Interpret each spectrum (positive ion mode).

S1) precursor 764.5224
dominant, above 60% of base peak: 57.0701 [C4H9+] 67.0542 [C5H7+] 71.0855 [C5H11+] 79.0541 [C6H7+] 81.0698 [C6H9+] 91.0541 [C7H7+] 95.0854 [C7H11+]
major, 25-60%: 69.0699 [C5H9+] 85.1010 [C6H13+] 93.0697 [C7H9+] 105.0697 [C8H9+] 109.1009 [C8H13+] 117.0697 [C9H9+] 131.0853 [C10H11+]
Call: Lipid PE 38:6 (C43H74NO8P, [M+H]+); chains and positions are not fixed. (p = 0.95). Eluted at 3.2 min.

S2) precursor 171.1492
dominant, above 60% of base peak: 72.0444 [C3H6NO+ (loss of C6H13N)] 89.0708 [C3H9N2O+ (loss of C6H10)] 171.1491 [C9H19N2O+ precursor]
major, 25-60%: 83.0854 [C6H11+ (loss of C3H8N2O)]
minor, 5-25%: 55.0545 [C4H7+] 92.0494 [C6H6N+ (loss of C3H13NO)] 93.0575
trace, below 5%: 69.0700 72.9370 73.0476 89.9396 90.0741 130.9660
Call: C9H19N2O+; most likely C9H18N2O as [M+H]+. No structure assigned. (p = 0.90). Eluted at 3.2 min.
Chance of each structure for C9H18N2O [M+H]+: 3-Cyclohexyl-1,1-dimethylurea, CN(C)C(=O)NC1CCCCC1 (0.28) | other (0.72)

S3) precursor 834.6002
dominant, above 60% of base peak: 184.0730 [C5H15NO4P+]
major, 25-60%: 86.0963 [C5H12N+]
minor, 5-25%: 60.0809 [C3H10N+] 124.9996 [C2H6O4P+]
trace, below 5%: 71.0729 104.1068 185.0765
Call: Level 3: PC 40:6 | C48H84NO8P | [M+H]+. Eluted at 3.3 min.

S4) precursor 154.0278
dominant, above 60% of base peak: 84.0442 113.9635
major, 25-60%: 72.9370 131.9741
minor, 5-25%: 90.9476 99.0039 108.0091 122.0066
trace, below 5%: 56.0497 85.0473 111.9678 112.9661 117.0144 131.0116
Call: Unassigned. Eluted at 3.3 min.

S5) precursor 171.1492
dominant, above 60% of base peak: 72.0443 [C3H6NO+ (loss of C6H13N)] 89.0708 [C3H9N2O+ (loss of C6H10)] 171.1490 [C9H19N2O+ precursor]
major, 25-60%: 83.0854 [C6H11+ (loss of C3H8N2O)]
minor, 5-25%: 55.0545 [C4H7+]
trace, below 5%: 72.9372 84.0444 [C4H6NO+ (loss of C5H13N)] 92.0493 93.0573 130.0497
Call: C9H19N2O+; most likely C9H18N2O as [M+H]+. No structure assigned. (p = 0.90). Eluted at 3.4 min.
Chance of each structure for C9H18N2O [M+H]+: 3-Cyclohexyl-1,1-dimethylurea, CN(C)C(=O)NC1CCCCC1 (0.28) | other (0.72)

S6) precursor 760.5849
dominant, above 60% of base peak: 184.0730 [C5H15NO4P+]
major, 25-60%: 86.0963 [C5H12N+]
minor, 5-25%: 60.0809 [C3H10N+] 124.9996 [C2H6O4P+]
trace, below 5%: 71.0729 104.1068 185.0765
Call: phosphatidylcholine; PC 34:1; C42H82NO8P; [M+H]+. Eluted at 3.4 min.

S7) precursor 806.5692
dominant, above 60% of base peak: 184.0730 [C5H15NO4P+]
major, 25-60%: 86.0962 [C5H12N+]
minor, 5-25%: 60.0809 [C3H10N+] 124.9996 [C2H6O4P+]
trace, below 5%: 71.0729 104.1067 185.0766
Call: Level 3: PC 38:6 | C46H80NO8P | [M+H]+. Eluted at 3.4 min.

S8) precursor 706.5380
dominant, above 60% of base peak: 184.0730 [C5H15NO4P+]
minor, 5-25%: 60.0809 [C3H10N+] 86.0963 [C5H12N+] 124.9996 [C2H6O4P+]
trace, below 5%: 71.0729 104.1069 185.0766
Call: phosphatidylcholine; PC 30:0; C38H76NO8P; [M+H]+. Only the total of carbons and double bonds is known. Eluted at 3.4 min.

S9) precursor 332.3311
dominant, above 60% of base peak: 119.0854 [C9H11+]
major, 25-60%: 91.0541 [C7H7+]
minor, 5-25%: 58.0653 [C3H8N+] 212.2369 [C14H30N+] 240.2682 [C16H34N+ (loss of C7H8)] 332.3307 [C23H42N+ precursor]
trace, below 5%: 92.0575 117.0700 120.0887 214.2522 241.2712
Call: Tentative composition C23H42N+. (p = 0.79). Eluted at 3.5 min.

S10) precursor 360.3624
dominant, above 60% of base peak: 119.0854 [C9H11+]
major, 25-60%: 91.0541 [C7H7+]
minor, 5-25%: 58.0653 [C3H8N+] 240.2683 [C16H34N+] 268.2995 [C18H38N+ (loss of C7H8)] 360.3620 [C25H46N+ precursor]
trace, below 5%: 57.0701 [C4H9+] 71.0855 81.0698 92.0575 95.0854 117.0698 120.0887 242.2841
Call: C25H46N+; most likely C25H46N as [M]+. No structure assigned. (p = 0.97). Eluted at 3.5 min.
Chance of each structure for C25H46N [M]+: (4-ethylphenyl)methyl-dimethyl-tetradecylazanium, CCCCCCCCCCCCCC[N+](C)(C)Cc1ccc(CC)cc1 (0.49) | Cetalkonium, CCCCCCCCCCCCCCCC[N+](C)(C)Cc1ccccc1 (0.13) | other (0.38)

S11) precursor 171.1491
dominant, above 60% of base peak: 72.0443 [C3H6NO+ (loss of C6H13N)] 89.0708 [C3H9N2O+ (loss of C6H10)] 171.1490 [C9H19N2O+ precursor]
major, 25-60%: 83.0854 [C6H11+ (loss of C3H8N2O)]
minor, 5-25%: 55.0544 [C4H7+]
trace, below 5%: 92.0493 93.0572
Call: C9H19N2O+; most likely C9H18N2O as [M+H]+. No structure assigned. (p = 0.90). Eluted at 3.6 min.
Chance of each structure for C9H18N2O [M+H]+: 3-Cyclohexyl-1,1-dimethylurea, CN(C)C(=O)NC1CCCCC1 (0.28) | other (0.72)

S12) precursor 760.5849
dominant, above 60% of base peak: 184.0730 [C5H15NO4P+]
major, 25-60%: 86.0963 [C5H12N+]
minor, 5-25%: 60.0809 [C3H10N+] 124.9996 [C2H6O4P+]
trace, below 5%: 71.0729 104.1068 185.0764
Call: phosphatidylcholine; PC 34:1; C42H82NO8P; [M+H]+. Eluted at 3.6 min.

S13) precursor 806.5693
dominant, above 60% of base peak: 184.0730 [C5H15NO4P+]
major, 25-60%: 86.0963 [C5H12N+]
minor, 5-25%: 60.0809 [C3H10N+] 124.9996 [C2H6O4P+]
trace, below 5%: 71.0729 104.1068 185.0764
Call: PC 38:6, C46H80NO8P, [M+H]+; phosphatidylcholine by its class-specific fragments. Eluted at 3.6 min.

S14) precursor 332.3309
dominant, above 60% of base peak: 119.0853 [C9H11+]
major, 25-60%: 58.0653 [C3H8N+] 91.0540 [C7H7+] 240.2680 [C16H34N+ (loss of C7H8)]
minor, 5-25%: 212.2369 [C14H30N+] 332.3304 [C23H42N+ precursor]
trace, below 5%: 92.0572 117.0697 120.0887 214.2523 217.1969 241.2711
Call: Tentative composition C23H42N+. (p = 0.79). Eluted at 3.6 min.

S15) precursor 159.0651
dominant, above 60% of base peak: 57.0336 [C3H5O+]
major, 25-60%: 159.0653 [C7H11O4+ precursor]
minor, 5-25%: 61.0285 [C2H5O2+ (loss of C5H6O2)] 72.0443 117.0547 [C5H9O3+ (loss of C2H2O)]
trace, below 5%: 53.0388 88.0391 99.0437 114.0549
Call: Ion formula C7H11O4+; adduct and structure open. (p = 1.00). Eluted at 3.7 min.

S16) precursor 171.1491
dominant, above 60% of base peak: 72.0443 [C3H6NO+ (loss of C6H13N)] 89.0708 [C3H9N2O+ (loss of C6H10)] 171.1491 [C9H19N2O+ precursor]
major, 25-60%: 83.0854 [C6H11+ (loss of C3H8N2O)]
minor, 5-25%: 55.0545 [C4H7+]
trace, below 5%: 69.0699 92.0497 93.0573
Call: C9H19N2O+; most likely C9H18N2O as [M+H]+. No structure assigned. (p = 0.90). Eluted at 3.8 min.
Chance of each structure for C9H18N2O [M+H]+: 3-Cyclohexyl-1,1-dimethylurea, CN(C)C(=O)NC1CCCCC1 (0.28) | other (0.72)

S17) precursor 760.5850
dominant, above 60% of base peak: 184.0730 [C5H15NO4P+]
major, 25-60%: 86.0963 [C5H12N+]
minor, 5-25%: 60.0809 [C3H10N+] 124.9996 [C2H6O4P+]
trace, below 5%: 71.0729 104.1068 185.0766
Call: phosphatidylcholine; PC 34:1; C42H82NO8P; [M+H]+. Eluted at 3.8 min.

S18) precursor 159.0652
dominant, above 60% of base peak: 57.0337 [C3H5O+]
major, 25-60%: 159.0649 [C7H11O4+ precursor]
minor, 5-25%: 61.0286 [C2H5O2+ (loss of C5H6O2)] 72.0443 99.0439 [C5H7O2+ (loss of C2H4O2)] 117.0547 [C5H9O3+ (loss of C2H2O)]
trace, below 5%: 114.0549
Call: Ion formula C7H11O4+; adduct and structure open. (p = 1.00). Eluted at 3.8 min.
Chance of each structure: Glyceryl diacetate, CC(=O)OCC(CO)OC(C)=O as [M+H-H2O]+ (0.30) | (3-acetyloxy-2-hydroxypropyl) acetate, CC(=O)OCC(O)COC(C)=O as [M+H-H2O]+ (0.19) | 2-acetyloxyprop-1-enyl acetate, CC(=O)OC=C(C)OC(C)=O as [M+H]+ (0.05) | other (0.46)

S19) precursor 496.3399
dominant, above 60% of base peak: 104.1068 [C5H14NO+] 184.0731 [C5H15NO4P+]
major, 25-60%: 86.0963 [C5H12N+]
minor, 5-25%: 60.0809 [C3H10N+] 124.9997 [C2H6O4P+]
trace, below 5%: 57.0701 71.0730 71.0854 95.0855 105.1102 163.0157 185.0770 313.2728
Call: Lipid: LPC 16:0 (C24H50NO7P, [M+H]+). Eluted at 3.8 min.

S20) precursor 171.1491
dominant, above 60% of base peak: 72.0443 [C3H6NO+ (loss of C6H13N)] 89.0708 [C3H9N2O+ (loss of C6H10)] 171.1491 [C9H19N2O+ precursor]
minor, 5-25%: 55.0545 [C4H7+] 83.0854 [C6H11+ (loss of C3H8N2O)]
trace, below 5%: 69.0700 84.0443 [C4H6NO+ (loss of C5H13N)] 92.0494 93.0572 130.0499
Call: C9H19N2O+; most likely C9H18N2O as [M+H]+. No structure assigned. (p = 0.90). Eluted at 3.9 min.
Chance of each structure for C9H18N2O [M+H]+: 3-Cyclohexyl-1,1-dimethylurea, CN(C)C(=O)NC1CCCCC1 (0.28) | other (0.72)

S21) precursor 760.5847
dominant, above 60% of base peak: 184.0730 [C5H15NO4P+]
major, 25-60%: 86.0963 [C5H12N+]
minor, 5-25%: 60.0809 [C3H10N+] 124.9996 [C2H6O4P+]
trace, below 5%: 71.0729 104.1068 185.0765
Call: phosphatidylcholine; PC 34:1; C42H82NO8P; [M+H]+. Only the total of carbons and double bonds is known. Eluted at 3.9 min.

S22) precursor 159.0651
dominant, above 60% of base peak: 57.0336 [C3H5O+]
major, 25-60%: 72.0443 159.0649 [C7H11O4+ precursor]
minor, 5-25%: 53.0388 [C4H5+] 61.0285 [C2H5O2+ (loss of C5H6O2)] 99.0439 [C5H7O2+ (loss of C2H4O2)] 114.0547 117.0546 [C5H9O3+ (loss of C2H2O)]
trace, below 5%: 112.9463
Call: Ion formula C7H11O4+; adduct and structure open. (p = 1.00). Eluted at 4.0 min.
Chance of each structure: Glyceryl diacetate, CC(=O)OCC(CO)OC(C)=O as [M+H-H2O]+ (0.30) | (3-acetyloxy-2-hydroxypropyl) acetate, CC(=O)OCC(O)COC(C)=O as [M+H-H2O]+ (0.19) | 2-acetyloxyprop-1-enyl acetate, CC(=O)OC=C(C)OC(C)=O as [M+H]+ (0.05) | other (0.46)

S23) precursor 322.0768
dominant, above 60% of base peak: 84.0443 [C4H6NO+] 194.0446 [C9H8NO4+] 212.0551 [C9H10NO5+]
major, 25-60%: 102.0548 [C4H8NO2+] 130.0498 [C5H8NO3+] 166.0497 [C8H8NO3+]
minor, 5-25%: 56.0497 [C3H6N+] 85.0283 [C4H5O2+] 129.0181 [C5H5O4+] 156.0289 [C6H6NO4+] 174.0397 [C6H8NO5+] 176.0340 [C9H6NO3+] 184.0600 [C8H10NO4+] 222.0396 [C10H8NO5+]
Call: C11H16NO10+; most likely C11H15NO10 as [M+H]+. No structure assigned. (p = 1.00). Eluted at 4.1 min.
Chance of each structure for C11H15NO10 [M+H]+: O=C(O)CCC(NC(=O)CC(O)(CC(=O)O)C(=O)O)C(=O)O (0.30) | O=C(O)CCC(NC(=O)C(O)(CC(=O)O)CC(=O)O)C(=O)O (0.23) | NC(CCC(=O)O)C(=O)OC(CC(=O)O)(CC(=O)O)C(=O)O (0.05) | other (0.42)

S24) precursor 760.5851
dominant, above 60% of base peak: 184.0731 [C5H15NO4P+]
major, 25-60%: 86.0963 [C5H12N+]
minor, 5-25%: 60.0809 [C3H10N+] 124.9997 [C2H6O4P+]
trace, below 5%: 71.0729 104.1068 185.0766
Call: Level 3: PC 34:1 | C42H82NO8P | [M+H]+. Only the total of carbons and double bonds is known. Eluted at 4.1 min.

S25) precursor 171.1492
dominant, above 60% of base peak: 72.0443 [C3H6NO+ (loss of C6H13N)] 89.0708 [C3H9N2O+ (loss of C6H10)] 171.1490 [C9H19N2O+ precursor]
major, 25-60%: 83.0854 [C6H11+ (loss of C3H8N2O)]
minor, 5-25%: 55.0545 [C4H7+]
trace, below 5%: 69.0699 84.0442 92.0493 93.0573
Call: C9H19N2O+; most likely C9H18N2O as [M+H]+. No structure assigned. (p = 0.90). Eluted at 4.1 min.
Chance of each structure for C9H18N2O [M+H]+: 3-Cyclohexyl-1,1-dimethylurea, CN(C)C(=O)NC1CCCCC1 (0.28) | other (0.72)

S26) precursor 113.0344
dominant, above 60% of base peak: 113.0343 [C4H5N2O2+ precursor]
major, 25-60%: 70.0287 [C3H4NO+ (loss of HNCO)] 96.0079 [C4H2NO2+ (loss of NH3)]
trace, below 5%: 72.9370 89.0018 90.9475 95.0240 [C4H3N2O+ (loss of H2O)] 97.0114
Call: Uracil, C4H4N2O2, [M+H]+, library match (level 2). SMILES O=c1cc[nH]c(=O)[nH]1 Isomers are not excluded. Eluted at 4.2 min.

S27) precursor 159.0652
dominant, above 60% of base peak: 57.0337 [C3H5O+]
major, 25-60%: 159.0651 [C7H11O4+ precursor]
minor, 5-25%: 61.0286 [C2H5O2+ (loss of C5H6O2)] 72.0444 117.0548 [C5H9O3+ (loss of C2H2O)] 131.9740
trace, below 5%: 53.0388 [C4H5+] 99.0441 [C5H7O2+ (loss of C2H4O2)] 114.0546
Call: Ion formula C7H11O4+; adduct and structure open. (p = 1.00). Eluted at 4.2 min.

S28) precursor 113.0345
dominant, above 60% of base peak: 113.0343 [C4H5N2O2+ precursor]
major, 25-60%: 70.0287 [C3H4NO+ (loss of HNCO)] 96.0079 [C4H2NO2+ (loss of NH3)]
minor, 5-25%: 72.9371
trace, below 5%: 71.0320 90.9473 95.0237 [C4H3N2O+ (loss of H2O)] 97.0109
Call: C4H4N2O2, seen as [M+H]+. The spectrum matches Uracil, O=c1cc[nH]c(=O)[nH]1 (MSI level 2). Isomers are not excluded. Eluted at 4.2 min.

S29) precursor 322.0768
dominant, above 60% of base peak: 84.0443 [C4H6NO+] 194.0445 [C9H8NO4+] 212.0551 [C9H10NO5+]
major, 25-60%: 102.0548 [C4H8NO2+] 130.0497 [C5H8NO3+] 166.0497 [C8H8NO3+]
minor, 5-25%: 56.0497 [C3H6N+] 85.0283 [C4H5O2+] 138.0183 [C6H4NO3+] 156.0289 [C6H6NO4+] 174.0396 [C6H8NO5+] 176.0342 [C9H6NO3+] 184.0602 [C8H10NO4+] 222.0394 [C10H8NO5+]
Call: C11H16NO10+; most likely C11H15NO10 as [M+H]+. No structure assigned. (p = 1.00). Eluted at 4.3 min.
Chance of each structure for C11H15NO10 [M+H]+: O=C(O)CCC(NC(=O)CC(O)(CC(=O)O)C(=O)O)C(=O)O (0.30) | O=C(O)CCC(NC(=O)C(O)(CC(=O)O)CC(=O)O)C(=O)O (0.23) | NC(CCC(=O)O)C(=O)OC(CC(=O)O)(CC(=O)O)C(=O)O (0.05) | other (0.42)

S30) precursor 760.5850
dominant, above 60% of base peak: 184.0730 [C5H15NO4P+]
major, 25-60%: 86.0963 [C5H12N+]
minor, 5-25%: 60.0809 [C3H10N+] 124.9996 [C2H6O4P+]
trace, below 5%: 71.0729 104.1068 185.0765
Call: phosphatidylcholine; PC 34:1; C42H82NO8P; [M+H]+. Only the total of carbons and double bonds is known. Eluted at 4.3 min.

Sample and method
Species: Mus musculus
Preparation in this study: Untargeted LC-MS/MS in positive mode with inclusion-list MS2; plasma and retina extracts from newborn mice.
Material: retina
Method: positive mode LC-MS/MS
Data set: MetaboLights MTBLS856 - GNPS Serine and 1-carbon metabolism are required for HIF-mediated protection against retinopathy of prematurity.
